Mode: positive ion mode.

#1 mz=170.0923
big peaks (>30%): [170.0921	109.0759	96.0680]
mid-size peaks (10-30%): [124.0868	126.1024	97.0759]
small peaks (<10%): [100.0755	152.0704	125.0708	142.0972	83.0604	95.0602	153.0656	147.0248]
The ion is C7H12N3O2+. Class: Carboxylic acids and derivatives. Possibly formed in the source. Observed at 0.4 min.
Annotated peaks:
- 83.0604 C4H7N2+ (loss of C3H5NO2)
- 95.0602 C5H7N2+ (loss of C2H5NO2)
- 97.0759 C5H9N2+ (loss of C2H3NO2)
- 100.0755 C5H10NO+ (loss of C2H2N2O)
- 109.0759 C6H9N2+ (loss of CH3NO2)
- 124.0868 C6H10N3+ (loss of CH2O2)
- 125.0708 C6H9N2O+ (loss of CH3NO)
- 126.1024 C6H12N3+ (loss of CO2)
- 142.0972 C6H12N3O+ (loss of CO)
- 153.0656 C7H9N2O2+ (loss of NH3)
- 170.0921 precursor

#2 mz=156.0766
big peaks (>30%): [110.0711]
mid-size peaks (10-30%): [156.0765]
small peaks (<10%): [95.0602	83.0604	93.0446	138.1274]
Best structure, with high confidence: histidine, NC(Cc1c[nH]cn1)C(=O)O (C6H9N3O2, [M+H]+). Class: Carboxylic acids and derivatives. Observed at 0.4 min.
Ranked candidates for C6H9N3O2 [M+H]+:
- histidine, NC(Cc1c[nH]cn1)C(=O)O (91%)
- something else (9%)
Annotated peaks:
- 95.0602 C5H7N2+ (loss of CH3NO2)
- 110.0711 C5H8N3+ histidine immonium
- 156.0765 precursor

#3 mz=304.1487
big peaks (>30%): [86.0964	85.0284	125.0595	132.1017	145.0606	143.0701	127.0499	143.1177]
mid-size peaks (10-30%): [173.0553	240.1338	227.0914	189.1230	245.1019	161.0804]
Ion C12H22N3O6+, likely [M+H]+ of C12H21N3O6; structure open. Observed at 0.9 min.
Annotated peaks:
- 85.0284 C4H5O2+
- 86.0964 C5H12N+
- 125.0595 C7H9O2+
- 127.0499 C5H7N2O2+
- 132.1017 C6H14NO2+
- 143.0701 C7H11O3+
- 143.1177 C7H15N2O+
- 145.0606 C5H9N2O3+
- 161.0804 C7H13O4+
- 173.0553 C6H9N2O4+
- 189.1230 C8H17N2O3+
- 227.0914 C11H15O5+ (loss of CH7N3O)
- 240.1338 C11H18N3O3+ (loss of CH2O2 + H2O)
- 245.1019 C11H17O6+ (loss of CH5N3)

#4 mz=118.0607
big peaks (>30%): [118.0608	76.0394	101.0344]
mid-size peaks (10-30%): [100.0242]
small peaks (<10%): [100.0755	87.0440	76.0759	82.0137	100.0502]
Ion C3H8N3O2+, likely [M+H]+ of C3H7N3O2; structure open. Observed at 0.5 min.
Ranked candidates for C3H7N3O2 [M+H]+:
- Glycocyamine, NC(N)=NCC(=O)O (15%)
- something else (85%)
Annotated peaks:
- 76.0394 C2H6NO2+ (loss of CH2N2)
- 101.0344 C3H5N2O2+ (loss of NH3)
- 118.0608 precursor

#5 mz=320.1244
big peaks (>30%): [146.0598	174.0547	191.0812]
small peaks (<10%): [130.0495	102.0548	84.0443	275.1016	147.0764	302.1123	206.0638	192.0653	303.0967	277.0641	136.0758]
Ion C15H18N3O5+, likely [M+H]+ of C15H17N3O5; structure open. Observed at 1.3 min.
Ranked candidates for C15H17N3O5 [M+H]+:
- NC(=O)CCC(NC(=O)CC1C(=O)Nc2ccccc21)C(=O)O (in silico) (15%)
- something else (85%)
Annotated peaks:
- 84.0443 C4H6NO+
- 102.0548 C4H8NO2+
- 130.0495 C5H8NO3+
- 146.0598 C9H8NO+
- 147.0764 C5H11N2O3+
- 174.0547 C10H8NO2+
- 191.0812 C10H11N2O2+
- 275.1016 C14H15N2O4+ (loss of CH3NO)

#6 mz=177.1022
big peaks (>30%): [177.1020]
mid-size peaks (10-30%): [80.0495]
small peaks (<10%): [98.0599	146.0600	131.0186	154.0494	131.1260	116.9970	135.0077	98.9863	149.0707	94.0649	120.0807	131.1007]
Best structure, with high confidence: cotinine, CN1C(=O)CCC1c1cccnc1 (C10H12N2O, [M+H]+). Class: Pyridines and derivatives. Observed at 0.4 min.
Ranked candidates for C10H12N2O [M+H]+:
- cotinine, CN1C(=O)CCC1c1cccnc1 (90%)
- something else (10%)
Annotated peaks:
- 80.0495 C5H6N+ (loss of C5H7NO)
- 94.0649 C6H8N+ (loss of C4H5NO)
- 98.0599 C5H8NO+ (loss of C5H5N)
- 120.0807 C8H10N+ (loss of C2H3NO)
- 146.0600 C9H8NO+ (loss of CH5N)
- 149.0707 C8H9N2O+ (loss of C2H4)
- 177.1020 precursor

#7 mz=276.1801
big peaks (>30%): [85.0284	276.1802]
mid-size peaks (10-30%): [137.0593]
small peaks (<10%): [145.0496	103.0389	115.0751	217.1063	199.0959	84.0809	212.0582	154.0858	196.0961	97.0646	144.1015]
Level 3: CAR 6:0;O | C13H25NO5 | [M+H]+. Observed at 0.8 min.
Annotated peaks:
- 85.0284 C4H5O2+
- 103.0389 C4H7O3+
- 115.0751 C6H11O2+
- 137.0593 C8H9O2+
- 145.0496 C6H9O4+
- 199.0959 C10H15O4+ (loss of C3H11NO)
- 217.1063 C10H17O5+ (loss of C3H9N)
- 276.1802 precursor

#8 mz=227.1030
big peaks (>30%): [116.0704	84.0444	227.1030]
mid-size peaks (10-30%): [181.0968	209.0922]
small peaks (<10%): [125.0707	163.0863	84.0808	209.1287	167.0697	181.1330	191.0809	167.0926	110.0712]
Tentative: PyroGlu-Pro (C10H14N2O4, [M+H]+), O=C1CCC(C(=O)N2CCCC2C(=O)O)N1, or a close isomer. Class: Organic acids and derivatives / Carboxylic acids and derivatives. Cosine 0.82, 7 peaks. Observed at 0.6 min.
Annotated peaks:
- 84.0444 C4H6NO+
- 84.0808 C5H10N+
- 116.0704 C5H10NO2+
- 125.0707 C6H9N2O+
- 181.0968 C9H13N2O2+ (loss of CH2O2)
- 209.0922 C10H13N2O3+ (loss of H2O)
- 227.1030 precursor

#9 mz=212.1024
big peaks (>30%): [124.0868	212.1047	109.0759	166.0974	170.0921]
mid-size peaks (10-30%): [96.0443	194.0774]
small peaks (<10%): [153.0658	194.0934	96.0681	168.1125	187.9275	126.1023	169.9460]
Putatively N-Acetyl-3-methylhistidine (C9H13N3O3, [M+H]+): CC(=O)NC(Cc1cncn1C)C(=O)O. (Organic acids and derivatives > Carboxylic acids and derivatives). Observed at 0.4 min.
Annotated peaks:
- 96.0443 C5H6NO+
- 109.0759 C6H9N2+
- 124.0868 C6H10N3+ (loss of C3H4O3)
- 126.1023 C6H12N3+ (loss of C3H2O3)
- 153.0658 C7H9N2O2+ (loss of C2H5NO)
- 166.0974 C8H12N3O+ (loss of CH2O2)
- 168.1125 C8H14N3O+ (loss of CO2)
- 170.0921 C7H12N3O2+ (loss of C2H2O)
- 212.1047 precursor

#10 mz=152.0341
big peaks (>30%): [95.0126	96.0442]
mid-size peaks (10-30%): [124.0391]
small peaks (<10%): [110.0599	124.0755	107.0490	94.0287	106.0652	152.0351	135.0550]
The ion is C7H6NO3+. Observed at 0.6 min.
Annotated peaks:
- 95.0126 C5H3O2+ (loss of C2H3NO)
- 96.0442 C5H6NO+ (loss of C2O2)
- 124.0391 C6H6NO2+ (loss of CO)
- 152.0351 precursor

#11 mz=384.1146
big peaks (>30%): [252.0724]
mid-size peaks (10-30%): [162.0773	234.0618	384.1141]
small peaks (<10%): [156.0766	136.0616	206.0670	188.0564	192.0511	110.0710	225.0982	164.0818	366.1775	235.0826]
Putatively S-N6-succinyladenosine (C14H17N5O8, [M+H]+): O=C(O)CC(Nc1ncnc2c1ncn2C1OC(CO)C(O)C1O)C(=O)O. Compound class: Nucleosides, nucleotides, and analogues / Purine nucleosides. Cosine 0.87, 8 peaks. Observed at 0.6 min.
Annotated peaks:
- 136.0616 C5H6N5+ protonated adenine
- 162.0773 C7H8N5+
- 188.0564 C8H6N5O+
- 192.0511 C7H6N5O2+
- 206.0670 C8H8N5O2+
- 234.0618 C9H8N5O3+
- 252.0724 C9H10N5O4+
- 384.1141 precursor

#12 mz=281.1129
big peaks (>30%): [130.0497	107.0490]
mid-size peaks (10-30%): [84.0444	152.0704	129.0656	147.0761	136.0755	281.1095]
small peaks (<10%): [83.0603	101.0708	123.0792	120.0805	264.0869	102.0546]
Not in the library, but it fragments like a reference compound (NC(=O)CCC(NC(=O)CCc1ccccc1)C(=O)O) offset by +1.9793 = +O -CH2. Likely C13H16N2O5, observed as [M+H]+. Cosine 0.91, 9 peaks. Observed at 0.6 min.
Annotated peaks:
- 83.0603 C4H7N2+
- 84.0444 C4H6NO+
- 101.0708 C4H9N2O+
- 102.0546 C4H8NO2+
- 107.0490 C7H7O+
- 129.0656 C5H9N2O2+
- 130.0497 C5H8NO3+
- 147.0761 C5H11N2O3+
- 152.0704 C8H10NO2+
- 264.0869 C13H14NO5+ (loss of NH3)
- 281.1095 precursor

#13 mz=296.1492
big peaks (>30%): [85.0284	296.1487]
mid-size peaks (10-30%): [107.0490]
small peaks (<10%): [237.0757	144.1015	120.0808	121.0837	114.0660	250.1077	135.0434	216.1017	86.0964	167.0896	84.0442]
The ion is C15H22NO5+. Class: Fatty Acyls. Observed at 1.3 min.
Annotated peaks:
- 85.0284 C4H5O2+
- 107.0490 C7H7O+
- 120.0808 C8H10N+
- 144.1015 C7H14NO2+
- 237.0757 C12H13O5+ (loss of C3H9N)
- 296.1487 precursor

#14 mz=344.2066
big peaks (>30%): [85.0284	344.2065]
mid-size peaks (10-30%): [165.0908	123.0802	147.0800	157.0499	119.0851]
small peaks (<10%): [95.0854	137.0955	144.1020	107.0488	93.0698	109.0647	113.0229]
[M+H]+ of CAR 10:2;O2, C17H29NO6 (rule-based lipid annotation). Observed at 1.1 min.
Annotated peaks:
- 85.0284 C4H5O2+
- 93.0698 C7H9+
- 95.0854 C7H11+
- 107.0488 C7H7O+
- 109.0647 C7H9O+
- 119.0851 C9H11+
- 123.0802 C8H11O+
- 137.0955 C9H13O+
- 144.1020 C7H14NO2+
- 147.0800 C10H11O+
- 157.0499 C7H9O4+
- 165.0908 C10H13O2+
- 344.2065 precursor

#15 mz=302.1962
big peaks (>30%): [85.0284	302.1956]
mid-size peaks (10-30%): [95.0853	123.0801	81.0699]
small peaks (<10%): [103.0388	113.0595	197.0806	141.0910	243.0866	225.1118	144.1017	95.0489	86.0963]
[M+H]+ of CAR 8:1;O, C15H27NO5 (rule-based lipid annotation). Only the carbons, unsaturation and extra oxygens of the chain are known. Observed at 0.9 min.
Annotated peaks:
- 81.0699 C6H9+
- 85.0284 C4H5O2+
- 95.0853 C7H11+
- 103.0388 C4H7O3+
- 113.0595 C6H9O2+
- 123.0801 C8H11O+
- 141.0910 C8H13O2+
- 144.1017 C7H14NO2+
- 225.1118 C12H17O4+ (loss of C3H11NO)
- 302.1956 precursor

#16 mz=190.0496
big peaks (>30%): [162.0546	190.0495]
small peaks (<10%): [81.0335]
Ion C10H8NO3+, likely [M+H]+ of C10H7NO3; structure open. Observed at 1.1 min.
Ranked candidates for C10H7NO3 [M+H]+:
- Kynurenic acid, O=C(O)c1cc(=O)c2ccccc2[nH]1 (48%)
- (8-hydroxyquinolin-2-yl) formate, O=COc1ccc2cccc(O)c2n1 (8%)
- (4-oxo-1H-quinolin-2-yl) formate, O=COc1cc(=O)c2ccccc2[nH]1 (3%)
- something else (41%)
Annotated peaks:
- 162.0546 C9H8NO2+ (loss of CO)
- 190.0495 precursor

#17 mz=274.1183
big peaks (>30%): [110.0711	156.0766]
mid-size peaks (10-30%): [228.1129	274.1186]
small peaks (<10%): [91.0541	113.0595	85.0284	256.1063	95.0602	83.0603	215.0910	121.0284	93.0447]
C14H15N3O3, [M+H]+, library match (level 2). SMILES O=C(Cc1ccccc1)NC(Cc1cnc[nH]1)C(=O)O. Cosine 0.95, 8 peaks. Observed at 0.7 min.
Annotated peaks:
- 83.0603 C4H7N2+
- 91.0541 C7H7+ benzyl/tropylium
- 93.0447 C5H5N2+
- 95.0602 C5H7N2+
- 110.0711 C5H8N3+ histidine immonium
- 156.0766 C6H10N3O2+
- 228.1129 C13H14N3O+ (loss of CH2O2)
- 274.1186 precursor

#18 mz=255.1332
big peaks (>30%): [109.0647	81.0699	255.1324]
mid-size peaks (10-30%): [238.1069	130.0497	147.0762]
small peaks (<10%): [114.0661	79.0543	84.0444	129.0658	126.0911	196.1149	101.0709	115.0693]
The ion is C12H19N2O4+. Class: Carboxylic acids and derivatives. Observed at 0.5 min.
Annotated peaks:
- 79.0543 C6H7+
- 81.0699 C6H9+
- 84.0444 C4H6NO+
- 101.0709 C4H9N2O+
- 109.0647 C7H9O+
- 126.0911 C7H12NO+
- 129.0658 C5H9N2O2+
- 130.0497 C5H8NO3+
- 147.0762 C5H11N2O3+
- 238.1069 C12H16NO4+ (loss of NH3)
- 255.1324 precursor

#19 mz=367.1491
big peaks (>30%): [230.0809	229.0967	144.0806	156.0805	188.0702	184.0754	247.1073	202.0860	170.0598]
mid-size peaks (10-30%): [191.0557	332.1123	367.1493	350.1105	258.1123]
Formula C17H22N2O7 ([M+H]+), rings plus double bonds: 8. No structure assigned. Observed at 0.5 min.
Annotated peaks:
- 144.0806 C10H10N+
- 156.0805 C11H10N+
- 170.0598 C11H8NO+
- 184.0754 C12H10NO+
- 188.0702 C11H10NO2+
- 191.0557 C7H11O6+
- 202.0860 C12H12NO2+
- 229.0967 C13H13N2O2+
- 230.0809 C13H12NO3+
- 247.1073 C13H15N2O3+
- 258.1123 C15H16NO3+
- 332.1123 C17H18NO6+ (loss of H2O + NH3)
- 367.1493 precursor

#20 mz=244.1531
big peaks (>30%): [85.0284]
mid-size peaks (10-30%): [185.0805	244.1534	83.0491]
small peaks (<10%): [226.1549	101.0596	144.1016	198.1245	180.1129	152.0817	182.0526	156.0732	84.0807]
C12H22NO4, seen as [M]+: CAR 5:1. Class: acylcarnitine. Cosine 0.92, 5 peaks. Observed at 1.1 min.
Annotated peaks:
- 83.0491 C5H7O+
- 85.0284 C4H5O2+
- 101.0596 C5H9O2+
- 144.1016 C7H14NO2+
- 185.0805 C9H13O4+ (loss of C3H9N)
- 244.1534 precursor

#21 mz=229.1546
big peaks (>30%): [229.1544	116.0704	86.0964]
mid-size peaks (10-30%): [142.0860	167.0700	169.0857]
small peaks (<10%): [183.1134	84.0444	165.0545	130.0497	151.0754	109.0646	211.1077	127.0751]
Ion C11H21N2O3+, likely [M+H]+ of C11H20N2O3; structure open. Class: Carboxylic acids and derivatives. Observed at 0.7 min.
Ranked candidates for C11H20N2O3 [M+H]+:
- Leucylproline, CC(C)CC(N)C(=O)N1CCCC1C(=O)O (8%)
- H-Ile-Pro-OH, CCC(C)C(N)C(=O)N1CCCC1C(=O)O (7%)
- something else (85%)
Annotated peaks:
- 84.0444 C4H6NO+
- 86.0964 C5H12N+
- 109.0646 C7H9O+
- 116.0704 C5H10NO2+
- 127.0751 C7H11O2+
- 130.0497 C5H8NO3+ (loss of C6H13N)
- 142.0860 C7H12NO2+ (loss of C4H9NO)
- 151.0754 C9H11O2+ (loss of C2H10N2O)
- 169.0857 C9H13O3+ (loss of C2H8N2)
- 183.1134 C9H15N2O2+ (loss of C2H6O)
- 229.1544 precursor

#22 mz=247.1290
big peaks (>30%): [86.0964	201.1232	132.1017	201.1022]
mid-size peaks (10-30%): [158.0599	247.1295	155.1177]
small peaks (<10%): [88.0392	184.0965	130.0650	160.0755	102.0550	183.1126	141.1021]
Ion C10H19N2O5+, likely [M+H]+ of C10H18N2O5; structure open. Class: Carboxylic acids and derivatives. Observed at 0.6 min.
Ranked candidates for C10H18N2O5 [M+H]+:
- Asp-Ile, CCC(C)C(NC(=O)C(N)CC(=O)O)C(=O)O (9%)
- aspartylleucine, CC(C)CC(NC(=O)C(N)CC(=O)O)C(=O)O (6%)
- something else (85%)
Annotated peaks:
- 86.0964 C5H12N+
- 88.0392 C3H6NO2+
- 132.1017 C6H14NO2+
- 155.1177 C8H15N2O+ (loss of C2H4O4)
- 158.0599 C10H8NO+ (loss of H11NO4)
- 184.0965 C9H14NO3+ (loss of CH5NO2)
- 201.1232 C9H17N2O3+ (loss of CH2O2)
- 247.1295 precursor

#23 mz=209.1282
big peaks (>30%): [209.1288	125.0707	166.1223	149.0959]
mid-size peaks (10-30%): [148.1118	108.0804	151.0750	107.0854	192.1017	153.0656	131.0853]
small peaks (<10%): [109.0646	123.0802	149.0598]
Ion formula probably C11H17N2O2+. Observed at 1.3 min.
Annotated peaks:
- 107.0854 C8H11+
- 108.0804 C7H10N+
- 109.0646 C7H9O+
- 123.0802 C8H11O+ (loss of C3H6N2O)
- 125.0707 C6H9N2O+ (loss of C5H8O)
- 131.0853 C10H11+ (loss of CH6N2O2)
- 148.1118 C10H14N+ (loss of CH3NO2)
- 149.0598 C9H9O2+ (loss of C2H8N2)
- 149.0959 C10H13O+ (loss of CH4N2O)
- 151.0750 C9H11O2+ (loss of C2H6N2)
- 153.0656 C7H9N2O2+ (loss of C4H8)
- 166.1223 C10H16NO+ (loss of HNCO)
- 192.1017 C11H14NO2+ (loss of NH3)
- 209.1288 precursor

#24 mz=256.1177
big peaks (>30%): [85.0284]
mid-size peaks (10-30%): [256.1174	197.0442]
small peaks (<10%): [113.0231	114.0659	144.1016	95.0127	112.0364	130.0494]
The ion is C12H18NO5+. Observed at 0.6 min.
Annotated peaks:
- 85.0284 C4H5O2+
- 197.0442 C9H9O5+ (loss of C3H9N)
- 256.1174 precursor

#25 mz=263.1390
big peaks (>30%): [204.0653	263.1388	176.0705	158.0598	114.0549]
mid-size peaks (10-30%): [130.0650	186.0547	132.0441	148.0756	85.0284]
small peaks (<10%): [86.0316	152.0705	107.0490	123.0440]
The ion is C14H19N2O3+. Observed at 0.6 min.
Annotated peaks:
- 85.0284 C4H5O2+
- 114.0549 C5H8NO2+
- 130.0650 C9H8N+
- 132.0441 C8H6NO+
- 148.0756 C9H10NO+
- 158.0598 C10H8NO+
- 176.0705 C10H10NO2+ (loss of C4H9NO)
- 186.0547 C11H8NO2+ (loss of C3H11NO)
- 204.0653 C11H10NO3+ (loss of C3H9N)
- 263.1388 precursor

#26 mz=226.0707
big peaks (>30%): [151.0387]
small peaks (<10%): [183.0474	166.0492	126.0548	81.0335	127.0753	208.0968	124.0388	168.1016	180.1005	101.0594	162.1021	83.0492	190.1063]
The ion is C10H12NO5+. Class: Carboxylic acids and derivatives. Observed at 0.9 min.
Annotated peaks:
- 126.0548 C6H8NO2+
- 151.0387 C8H7O3+ (loss of C2H5NO2)
- 166.0492 C8H8NO3+ (loss of C2H4O2)

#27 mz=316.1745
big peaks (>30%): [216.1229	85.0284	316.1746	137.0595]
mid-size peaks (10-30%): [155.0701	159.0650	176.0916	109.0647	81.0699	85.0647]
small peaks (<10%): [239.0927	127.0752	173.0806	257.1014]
Level 3: CAR 8:2;O2 | C15H25NO6 | [M+H]+. Observed at 1.3 min.
Annotated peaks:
- 81.0699 C6H9+
- 85.0284 C4H5O2+
- 85.0647 C5H9O+
- 109.0647 C7H9O+
- 127.0752 C7H11O2+
- 137.0595 C8H9O2+
- 155.0701 C8H11O3+
- 159.0650 C7H11O4+
- 173.0806 C8H13O4+
- 176.0916 C7H14NO4+
- 216.1229 C10H18NO4+
- 257.1014 C12H17O6+ (loss of C3H9N)
- 316.1746 precursor

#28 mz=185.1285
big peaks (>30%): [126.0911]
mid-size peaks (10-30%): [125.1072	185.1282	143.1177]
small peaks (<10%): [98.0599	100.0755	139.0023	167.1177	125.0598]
The ion is C9H17N2O2+. Class: Pyrrolidines. Observed at 0.8 min.
Annotated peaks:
- 98.0599 C5H8NO+ (loss of C4H9NO)
- 100.0755 C5H10NO+ (loss of C4H7NO)
- 126.0911 C7H12NO+ (loss of C2H5NO)
- 143.1177 C7H15N2O+ (loss of C2H2O)
- 185.1282 precursor

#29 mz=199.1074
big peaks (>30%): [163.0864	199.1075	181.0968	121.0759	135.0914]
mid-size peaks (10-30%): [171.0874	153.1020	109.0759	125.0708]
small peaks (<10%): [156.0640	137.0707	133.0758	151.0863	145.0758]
Ion C9H15N2O3+, likely [M+H]+ of C9H14N2O3; structure open. Observed at 0.5 min.
Ranked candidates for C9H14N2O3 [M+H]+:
- 2-Methyl-3-(2',3',4'-trihydroxybutyl)pyrazine, Cc1nccnc1CC(O)C(O)CO (26%)
- 4-(6-methylpyrazin-2-yl)butane-1,2,3-triol, Cc1cncc(CC(O)C(O)CO)n1 (13%)
- something else (61%)
Annotated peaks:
- 109.0759 C6H9N2+ (loss of C3H6O3)
- 121.0759 C7H9N2+ (loss of C2H6O3)
- 125.0708 C6H9N2O+ (loss of C3H6O2)
- 133.0758 C8H9N2+ (loss of CH6O3)
- 137.0707 C7H9N2O+ (loss of C2H6O2)
- 145.0758 C9H9N2+ (loss of 3 H2O)
- 151.0863 C8H11N2O+ (loss of CH4O2)
- 153.1020 C8H13N2O+ (loss of CH2O2)
- 163.0864 C9H11N2O+ (loss of 2 H2O)
- 181.0968 C9H13N2O2+ (loss of H2O)
- 199.1075 precursor

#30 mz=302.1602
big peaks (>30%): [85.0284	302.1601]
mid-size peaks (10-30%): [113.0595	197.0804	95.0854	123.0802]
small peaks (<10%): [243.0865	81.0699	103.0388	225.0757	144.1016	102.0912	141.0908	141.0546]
Lipid: CAR 7:2;O2 (C14H23NO6, [M+H]+). Observed at 0.7 min.
Annotated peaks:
- 81.0699 C6H9+
- 85.0284 C4H5O2+
- 95.0854 C7H11+
- 102.0912 C5H12NO+
- 103.0388 C4H7O3+
- 113.0595 C6H9O2+
- 123.0802 C8H11O+
- 141.0546 C7H9O3+
- 141.0908 C8H13O2+
- 144.1016 C7H14NO2+
- 197.0804 C10H13O4+
- 225.0757 C11H13O5+ (loss of C3H11NO)
- 243.0865 C11H15O6+ (loss of C3H9N)
- 302.1601 precursor

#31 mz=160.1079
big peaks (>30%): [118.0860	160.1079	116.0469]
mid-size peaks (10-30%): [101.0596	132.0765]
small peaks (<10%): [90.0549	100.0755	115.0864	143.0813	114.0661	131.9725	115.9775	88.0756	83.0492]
Ion C6H14N3O2+, likely [M+H]+ of C6H13N3O2; structure open. Class: Carboxylic acids and derivatives. Observed at 0.3 min.
Ranked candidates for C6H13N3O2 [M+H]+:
- ethyl 2-[carbamimidoyl(methyl)amino]acetate, CCOC(=O)CN(C)C(=N)N (49%)
- something else (51%)
Annotated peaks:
- 90.0549 C3H8NO2+ (loss of C3H6N2)
- 100.0755 C5H10NO+ (loss of CH4N2O)
- 101.0596 C5H9O2+ (loss of CH5N3)
- 114.0661 C4H8N3O+ (loss of C2H6O)
- 115.0864 C5H11N2O+ (loss of CH3NO)
- 118.0860 C5H12NO2+ (loss of CH2N2)
- 132.0765 C4H10N3O2+ (loss of C2H4)
- 143.0813 C6H11N2O2+ (loss of NH3)
- 160.1079 precursor

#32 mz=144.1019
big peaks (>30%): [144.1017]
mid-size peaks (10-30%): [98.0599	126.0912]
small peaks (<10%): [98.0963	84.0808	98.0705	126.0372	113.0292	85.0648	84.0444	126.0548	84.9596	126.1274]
The ion is C7H14NO2+. Possibly formed in the source. Observed at 0.5 min.
Annotated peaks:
- 84.0444 C4H6NO+ (loss of C3H8O)
- 84.0808 C5H10N+ (loss of C2H4O2)
- 85.0648 C5H9O+ (loss of C2H5NO)
- 98.0599 C5H8NO+ (loss of C2H6O)
- 98.0963 C6H12N+ (loss of CH2O2)
- 126.0912 C7H12NO+ (loss of H2O)
- 144.1017 precursor

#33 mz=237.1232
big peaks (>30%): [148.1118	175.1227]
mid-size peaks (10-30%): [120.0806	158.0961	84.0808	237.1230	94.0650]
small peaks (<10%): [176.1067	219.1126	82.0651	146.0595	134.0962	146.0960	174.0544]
The ion is C12H17N2O3+. Observed at 0.6 min.
Ranked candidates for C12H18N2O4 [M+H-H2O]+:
- pyrraline, NC(CCCCn1c(C=O)ccc1CO)C(=O)O (25%)
- something else (75%)
Annotated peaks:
- 82.0651 C5H8N+
- 84.0808 C5H10N+
- 94.0650 C6H8N+
- 120.0806 C8H10N+
- 134.0962 C9H12N+
- 146.0595 C9H8NO+ (loss of C3H9NO2)
- 146.0960 C10H12N+ (loss of C2H5NO3)
- 148.1118 C10H14N+ (loss of C2H3NO3)
- 158.0961 C11H12N+ (loss of CH5NO3)
- 175.1227 C11H15N2+ (loss of CH2O3)
- 176.1067 C11H14NO+ (loss of CH3NO2)
- 219.1126 C12H15N2O2+ (loss of H2O)
- 237.1230 precursor

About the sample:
Study organism: Homo sapiens
MS platform: Q Exactive
Preparation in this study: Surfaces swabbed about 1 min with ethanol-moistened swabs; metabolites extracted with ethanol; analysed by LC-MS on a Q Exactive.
Material: surface swab
Extract: ethanol
Setting: house
Data set: Homechem LCMS data
